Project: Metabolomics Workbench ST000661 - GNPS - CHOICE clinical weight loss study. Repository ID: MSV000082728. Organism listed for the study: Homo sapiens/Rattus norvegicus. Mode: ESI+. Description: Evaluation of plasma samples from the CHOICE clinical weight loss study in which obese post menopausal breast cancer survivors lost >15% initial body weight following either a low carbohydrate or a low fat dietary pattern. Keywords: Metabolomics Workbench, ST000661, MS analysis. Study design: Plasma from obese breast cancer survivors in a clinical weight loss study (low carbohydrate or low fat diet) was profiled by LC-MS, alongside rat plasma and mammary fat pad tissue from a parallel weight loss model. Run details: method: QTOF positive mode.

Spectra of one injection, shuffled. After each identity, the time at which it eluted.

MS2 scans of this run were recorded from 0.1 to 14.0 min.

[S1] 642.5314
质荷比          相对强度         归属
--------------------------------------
642.5306     100          C37H72NO7+ (precursor)
589.4851     59           C37H65O5+ (loss of 2 H2O + NH3)
351.2560     35
607.4942     31           C37H67O6+ (loss of H2O + NH3)
313.2731     25           C19H37O3+
467.3778     18
227.1294     18           C12H19O4+
507.4075     17
493.4262     15           C31H57O4+
411.3470     13           C25H47O4+
[S2] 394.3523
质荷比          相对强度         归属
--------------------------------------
377.3280     100          C21H45O5+ (loss of NH3)
195.1224     21           C8H19O5+
394.3546     20           C21H48NO5+ (precursor)
133.0862     6
89.0608      5
57.0724      4
177.1134     3
85.1026      3
71.0871      3
[S3] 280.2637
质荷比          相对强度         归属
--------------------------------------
280.2642     100          C18H34NO+ (precursor)
263.2383     57           C18H31O+ (loss of NH3)
245.2273     31           C18H29+ (loss of H2O + NH3)
81.0719      12
95.0879      10
109.1036     9
161.1331     9
119.0873     8
83.0870      8
149.0217     7
[S4] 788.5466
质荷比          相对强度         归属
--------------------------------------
599.5050     100          C39H67O4+
771.5215     14           C42H76O10P+ (loss of NH3)
603.5390     5            C39H71O4+
770.5604     4
[S5] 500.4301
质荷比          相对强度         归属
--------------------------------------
465.3963     100          C29H53O4+ (loss of H2O + NH3)
339.2910     21           C21H39O3+
201.1490     20           C11H21O3+
311.2626     15
483.4051     14           C29H55O5+ (loss of NH3)
500.4335     13           C29H58NO5+ (precursor)
229.1785     11
285.2469     7
283.2445     6
257.2156     3
[S6] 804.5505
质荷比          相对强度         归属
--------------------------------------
804.5580     100          C46H79NO8P+ (precursor)
184.0733     18           C5H15NO4P+
619.5286     4            C39H71O5+
786.5906     3
507.3314     3
629.4792     2
787.5773     2
769.5602     2
293.2123     1            C18H29O3+
477.3566     1            C29H49O5+
[S7] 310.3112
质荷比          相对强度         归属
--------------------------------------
310.3109     100          C20H40NO+ (precursor)
293.2859     22           C20H37O+ (loss of NH3)
275.2738     13           C20H35+ (loss of H2O + NH3)
135.1164     5            C10H15+
83.0867      4            C6H11+
95.0869      4
170.1526     4
149.1333     3            C11H17+
125.0972     3            C8H13O+
163.1518     3
[S8] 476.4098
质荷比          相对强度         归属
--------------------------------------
476.4116     100          C30H54NO3+ (precursor)
123.1167     81           C9H15+
169.1233     28           C10H17O2+
459.3810     27
151.1123     18           C10H15O+
441.3788     15
109.1016     12           C8H13+
307.2604     11
250.9723     10
275.2472     7
[S9] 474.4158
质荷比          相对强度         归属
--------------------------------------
439.3780     100          C27H51O4+ (loss of H2O + NH3)
285.2425     52           C17H33O3+
229.1790     43
257.2108     42           C15H29O3+
474.4172     15           C27H56NO5+ (precursor)
457.3914     8            C27H53O5+ (loss of NH3)
155.1438     4
183.1745     2
[S10] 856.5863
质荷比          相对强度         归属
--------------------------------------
856.5883     100          C50H83NO8P+ (precursor)
184.0741     17           C5H15NO4P+
357.0691     8
821.2094     8
373.1003     5
358.0691     5            C14H17NO8P+
359.0676     5            C18H16O6P+
375.0991     4            C19H20O6P+
838.6183     4
374.1016     4
[S11] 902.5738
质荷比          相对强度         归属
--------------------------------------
625.5196     100
885.5528     14           C47H82O13P+ (loss of NH3)
339.2901     7            C21H39O3+
867.6045     4
884.6250     3
203.1824     2
[S12] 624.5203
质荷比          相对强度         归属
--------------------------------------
624.5206     100          C37H70NO6+ (precursor)
507.4041     45           C31H55O5+
467.3726     30           C28H51O5+
313.2744     16           C19H37O3+
589.4821     15           C37H65O5+ (loss of H2O + NH3)
524.4307     10           C31H58NO5+
606.5113     10           C37H68NO5+ (loss of H2O)
351.2532     7            C21H35O4+
607.4949     5            C37H67O6+ (loss of NH3)
484.3977     5
[S13] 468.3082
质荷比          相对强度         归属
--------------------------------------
468.3057     100          C22H47NO7P+ (precursor)
327.2914     64           C20H39O3+
227.0664     27
450.2997     24           C22H45NO6P+ (loss of H2O)
284.0498     22
450.1094     16
360.0638     14
210.0379     14
417.0262     12
226.0615     11
[S14] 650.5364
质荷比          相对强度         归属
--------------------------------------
650.5352     100          C39H72NO6+ (precursor)
493.3885     37           C30H53O5+
533.4226     35           C33H57O5+
615.5009     22           C39H67O5+ (loss of H2O + NH3)
339.2887     15           C21H39O3+
550.4477     12           C33H60NO5+
632.5240     10           C39H70NO5+ (loss of H2O)
510.4131     9
351.2520     8            C21H35O4+
519.4388     6
[S15] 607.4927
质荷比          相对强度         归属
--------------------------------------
589.4838     100          C37H65O5+ (loss of H2O)
607.4907     46           C37H67O6+ (precursor)
277.2171     25           C18H29O2+
313.2774     16
351.2526     9            C21H35O4+
231.2088     3
507.4022     3
151.1121     2
[S16] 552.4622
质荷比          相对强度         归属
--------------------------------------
517.4255     100          C33H57O4+ (loss of H2O + NH3)
552.4618     68           C33H62NO5+ (precursor)
337.2755     58           C21H37O3+
255.1958     47           C15H27O3+
535.4399     37           C33H59O5+ (loss of NH3)
335.2613     26
257.2113     25           C15H29O3+
261.2229     9            C18H29O+
534.4936     7
262.2550     5            C18H32N+

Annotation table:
S1 (642.5314): The ion is C37H72NO7+. Eluted at 298 s.
S2 (394.3523): Likely formula C21H44O5 ([M+NH4]+, ion C21H48NO5+). Likely class: Organooxygen compounds. Eluted at 112 s.
Possible structures for C21H44O5 [M+NH4]+ (probability): 2-[2-[2-(2-tridecoxyethoxy)ethoxy]ethoxy]ethanol, CCCCCCCCCCCCCOCCOCCOCCOCCO, p=26% | 2-[2-[2-[2-(11-methyldodecoxy)ethoxy]ethoxy]ethoxy]ethanol, CC(C)CCCCCCCCCCOCCOCCOCCOCCO, p=3% | not listed, p=71%
S3 (280.2637): The ion is C18H34NO+. Eluted at 129 s.
S4 (788.5466): phosphatidylglycerol (or its isomer BMP); PG 36:4; C42H75O10P; [M+NH4]+. Only the total of carbons and double bonds is known. Eluted at 308 s.
S5 (500.4301): Level 3: DG 26:1 | C29H54O5 | [M+NH4]+. Only the total of carbons and double bonds is known. Eluted at 333 s.
S6 (804.5505): Lipid: PC 38:7 (C46H78NO8P, [M+H]+). Only the total of carbons and double bonds is known. Eluted at 329 s.
S7 (310.3112): The ion is C20H40NO+. Eluted at 215 s.
S8 (476.4098): The ion is C30H54NO3+. Eluted at 180 s.
S9 (474.4158): diacylglycerol; DG 24:0; C27H52O5; [M+NH4]+. Eluted at 321 s.
S10 (856.5863): Level 3: PC 42:9 | C50H82NO8P | [M+H]+. Eluted at 367 s.
S11 (902.5738): PI 38:5, C47H81O13P, [M+NH4]+; phosphatidylinositol by its class-specific fragments. Eluted at 324 s.
S12 (624.5203): The ion is C37H70NO6+. Eluted at 343 s.
S13 (468.3082): Level 3: LPE 17:0 | C22H46NO7P | [M+H]+. Eluted at 130 s.
S14 (650.5364): Ion formula probably C39H72NO6+. This ion alone may not settle the call. Eluted at 351 s.
S15 (607.4927): Likely formula C37H66O6 ([M+H]+, ion C37H67O6+). Eluted at 363 s.
S16 (552.4622): Lipid: DG 30:3 (C33H58O5, [M+NH4]+). Sum composition; the individual chains are not resolved. Eluted at 355 s.
